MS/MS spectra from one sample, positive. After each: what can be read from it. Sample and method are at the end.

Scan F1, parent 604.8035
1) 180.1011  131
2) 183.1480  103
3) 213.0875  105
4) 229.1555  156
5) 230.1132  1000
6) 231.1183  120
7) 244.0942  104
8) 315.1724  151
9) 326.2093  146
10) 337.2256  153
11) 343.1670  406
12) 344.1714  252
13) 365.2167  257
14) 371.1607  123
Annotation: No confident match or formula. tR 3.0 min.

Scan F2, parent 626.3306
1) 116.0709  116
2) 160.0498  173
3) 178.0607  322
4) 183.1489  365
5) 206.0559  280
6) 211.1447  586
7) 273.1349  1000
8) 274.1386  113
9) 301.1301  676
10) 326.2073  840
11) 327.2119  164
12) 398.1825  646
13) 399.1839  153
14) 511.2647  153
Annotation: Likely formula C31H43N7O7 ([M+H]+, ion C31H44N7O7+). Class: Carboxylic acids and derivatives. tR 3.1 min.
Peak formulas, by exact mass: m/z 116.0709 C5H10NO2+; m/z 160.0498 C8H6N3O+; m/z 178.0607 C8H8N3O2+; m/z 183.1489 C10H19N2O+; m/z 206.0559 C9H8N3O3+; m/z 211.1447 C11H19N2O2+; m/z 398.1825 C20H24N5O4+

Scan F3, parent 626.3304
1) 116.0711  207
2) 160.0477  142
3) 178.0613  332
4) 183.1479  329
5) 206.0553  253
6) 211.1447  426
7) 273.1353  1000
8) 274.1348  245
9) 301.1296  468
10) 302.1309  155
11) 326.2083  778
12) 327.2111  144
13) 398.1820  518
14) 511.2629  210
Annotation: Likely formula C31H43N7O7 ([M+H]+, ion C31H44N7O7+). Class: Carboxylic acids and derivatives. tR 3.2 min.
Peak formulas, by exact mass: m/z 116.0711 C5H10NO2+; m/z 178.0613 C8H8N3O2+; m/z 183.1479 C10H19N2O+; m/z 206.0553 C9H8N3O3+; m/z 211.1447 C11H19N2O2+; m/z 301.1296 C15H17N4O3+; m/z 398.1820 C20H24N5O4+; m/z 511.2629 C26H35N6O5+

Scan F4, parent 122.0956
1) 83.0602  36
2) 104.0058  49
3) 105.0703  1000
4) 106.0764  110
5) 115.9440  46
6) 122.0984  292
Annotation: Composition C8H12N+; not identified further. tR 3.3 min.
Peak formulas, by exact mass: m/z 105.0703 C8H9+ loss of NH3

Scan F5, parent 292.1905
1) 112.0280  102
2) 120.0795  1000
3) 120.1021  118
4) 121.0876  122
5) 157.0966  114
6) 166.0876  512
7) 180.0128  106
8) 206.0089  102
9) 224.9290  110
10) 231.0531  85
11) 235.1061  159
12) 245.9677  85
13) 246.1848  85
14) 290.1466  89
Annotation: Likely formula C17H25NO3 ([M+H]+, ion C17H26NO3+). Class: Carboxylic acids and derivatives. tR 3.8 min.
Chance of each structure for C17H25NO3 [M+H]+: Phe-C8:0, CCCCCCCC(=O)NC(Cc1ccccc1)C(=O)O 17%; not listed 83%
Peak formulas, by exact mass: m/z 120.0795 C8H10N+; m/z 120.1021 C5H14NO2+; m/z 121.0876 C8H11N+•; m/z 246.1848 C16H24NO+ loss of CH2O2

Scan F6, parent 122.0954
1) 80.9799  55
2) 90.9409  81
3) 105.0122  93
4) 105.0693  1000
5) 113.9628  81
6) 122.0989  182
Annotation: Composition C8H12N+; not identified further. tR 3.9 min.
Peak formulas, by exact mass: m/z 105.0693 C8H9+ loss of NH3

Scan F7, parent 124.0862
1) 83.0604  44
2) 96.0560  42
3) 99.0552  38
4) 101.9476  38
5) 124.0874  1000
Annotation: Composition C6H10N3+; not identified further. tR 6.1 min.
Peak formulas, by exact mass: m/z 83.0604 C4H7N2+ loss of C2H3N; m/z 96.0560 C4H6N3+ loss of C2H4; m/z 124.0874 precursor

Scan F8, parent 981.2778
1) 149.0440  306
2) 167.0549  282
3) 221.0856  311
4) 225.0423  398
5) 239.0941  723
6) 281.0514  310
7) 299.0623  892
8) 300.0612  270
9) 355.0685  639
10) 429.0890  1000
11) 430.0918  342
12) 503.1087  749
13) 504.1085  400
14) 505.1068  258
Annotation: No confident match or formula. tR 7.6 min.

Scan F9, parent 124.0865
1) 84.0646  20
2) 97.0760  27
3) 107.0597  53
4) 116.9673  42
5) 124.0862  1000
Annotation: Likely formula C6H9N3 ([M+H]+, ion C6H10N3+). tR 7.7 min.
Chance of each structure for C6H9N3 [M+H]+: benzene-1,3,5-triamine, Nc1cc(N)cc(N)c1 34%; benzene-1,2,4-triamine, Nc1ccc(N)c(N)c1 5%; 4-propan-2-ylidene-1H-pyrazol-5-imine, CC(C)=C1C=NNC1=N 4%; not listed 57%
Peak formulas, by exact mass: m/z 97.0760 C5H9N2+ loss of HCN; m/z 107.0597 C6H7N2+ loss of NH3; m/z 124.0862 precursor

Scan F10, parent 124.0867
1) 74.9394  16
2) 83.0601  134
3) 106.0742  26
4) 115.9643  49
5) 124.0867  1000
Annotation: Composition C6H10N3+; not identified further. tR 7.7 min.
Peak formulas, by exact mass: m/z 83.0601 C4H7N2+ loss of C2H3N; m/z 124.0867 precursor

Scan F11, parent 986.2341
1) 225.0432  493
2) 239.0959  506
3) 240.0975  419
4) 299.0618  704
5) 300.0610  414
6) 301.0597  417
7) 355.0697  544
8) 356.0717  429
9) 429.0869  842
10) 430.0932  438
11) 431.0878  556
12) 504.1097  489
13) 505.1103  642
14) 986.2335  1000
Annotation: No confident match or formula. tR 7.8 min.

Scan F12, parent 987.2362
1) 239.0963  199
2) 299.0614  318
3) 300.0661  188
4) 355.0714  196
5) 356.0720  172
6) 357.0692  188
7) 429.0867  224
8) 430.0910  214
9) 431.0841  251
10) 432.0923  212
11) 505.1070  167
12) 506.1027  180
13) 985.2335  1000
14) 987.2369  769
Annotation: Unassigned. tR 7.8 min.

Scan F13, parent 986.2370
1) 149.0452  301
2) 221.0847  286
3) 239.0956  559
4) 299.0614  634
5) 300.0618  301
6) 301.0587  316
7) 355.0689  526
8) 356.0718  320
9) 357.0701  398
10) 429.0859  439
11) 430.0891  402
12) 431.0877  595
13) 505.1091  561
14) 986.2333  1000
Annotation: No confident match or formula. tR 7.9 min.

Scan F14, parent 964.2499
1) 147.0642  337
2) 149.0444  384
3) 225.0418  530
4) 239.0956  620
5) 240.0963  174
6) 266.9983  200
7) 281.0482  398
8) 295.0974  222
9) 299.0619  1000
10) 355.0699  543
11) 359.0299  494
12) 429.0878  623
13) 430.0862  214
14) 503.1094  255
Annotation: No annotation. tR 7.9 min.

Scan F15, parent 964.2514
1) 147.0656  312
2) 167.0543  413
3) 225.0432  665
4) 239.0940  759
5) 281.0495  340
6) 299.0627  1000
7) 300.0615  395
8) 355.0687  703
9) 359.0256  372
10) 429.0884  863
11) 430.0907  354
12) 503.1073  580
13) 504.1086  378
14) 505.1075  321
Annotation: Not annotated. tR 7.9 min.

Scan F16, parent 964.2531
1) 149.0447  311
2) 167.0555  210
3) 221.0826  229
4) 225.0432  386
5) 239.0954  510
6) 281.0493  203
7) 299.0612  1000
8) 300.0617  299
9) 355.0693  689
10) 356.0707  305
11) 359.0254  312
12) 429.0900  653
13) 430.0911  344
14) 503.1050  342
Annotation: No confident match or formula. tR 8.1 min.

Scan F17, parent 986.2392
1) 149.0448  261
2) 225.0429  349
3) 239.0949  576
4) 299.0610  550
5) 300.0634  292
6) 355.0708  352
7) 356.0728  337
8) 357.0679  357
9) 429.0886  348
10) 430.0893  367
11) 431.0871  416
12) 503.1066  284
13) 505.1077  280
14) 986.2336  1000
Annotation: Not annotated. tR 8.3 min.

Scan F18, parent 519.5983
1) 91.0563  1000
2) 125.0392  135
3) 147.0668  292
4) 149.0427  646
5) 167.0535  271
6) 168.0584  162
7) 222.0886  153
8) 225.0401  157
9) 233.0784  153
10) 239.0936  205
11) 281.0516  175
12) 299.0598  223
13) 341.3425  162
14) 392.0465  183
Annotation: No confident match or formula. tR 8.3 min.

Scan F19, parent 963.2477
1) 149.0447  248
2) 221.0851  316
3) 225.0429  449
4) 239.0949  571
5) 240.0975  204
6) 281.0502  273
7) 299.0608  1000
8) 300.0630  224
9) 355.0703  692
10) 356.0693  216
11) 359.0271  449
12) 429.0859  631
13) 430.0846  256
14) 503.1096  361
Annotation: No confident match or formula. tR 8.7 min.

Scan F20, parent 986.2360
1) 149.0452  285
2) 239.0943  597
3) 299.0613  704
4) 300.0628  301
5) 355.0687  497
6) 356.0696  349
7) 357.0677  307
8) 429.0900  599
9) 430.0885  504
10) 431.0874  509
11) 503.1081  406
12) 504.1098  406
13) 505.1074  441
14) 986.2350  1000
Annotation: No annotation. tR 8.7 min.

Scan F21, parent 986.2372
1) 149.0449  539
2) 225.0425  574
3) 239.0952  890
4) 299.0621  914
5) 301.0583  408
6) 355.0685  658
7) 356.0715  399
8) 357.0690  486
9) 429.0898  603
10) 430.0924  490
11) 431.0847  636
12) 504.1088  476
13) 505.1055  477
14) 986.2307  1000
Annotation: No annotation. tR 8.8 min.

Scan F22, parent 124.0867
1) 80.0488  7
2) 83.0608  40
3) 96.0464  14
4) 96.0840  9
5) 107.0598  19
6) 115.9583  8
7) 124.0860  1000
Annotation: Composition C6H10N3+; not identified further. Class: Diazines. tR 8.8 min.
Peak formulas, by exact mass: m/z 80.0488 C5H6N+ loss of CH4N2; m/z 83.0608 C4H7N2+ loss of C2H3N; m/z 107.0598 C6H7N2+ loss of NH3; m/z 124.0860 precursor

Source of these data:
Study organism: Homo sapiens
MS platform: maXis
Preparation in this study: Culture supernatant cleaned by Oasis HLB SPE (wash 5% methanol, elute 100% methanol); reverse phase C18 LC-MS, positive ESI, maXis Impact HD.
Run details: setting: anaerobic; extract: SPE, 100% methanol elution; strain: Lactobacillus gasseri EX336960VC16; medium: tryptic soy broth; method: C18 reverse phase, positive ESI, maXis Impact HD; material: culture supernatant
Data set: HMP cultures full set
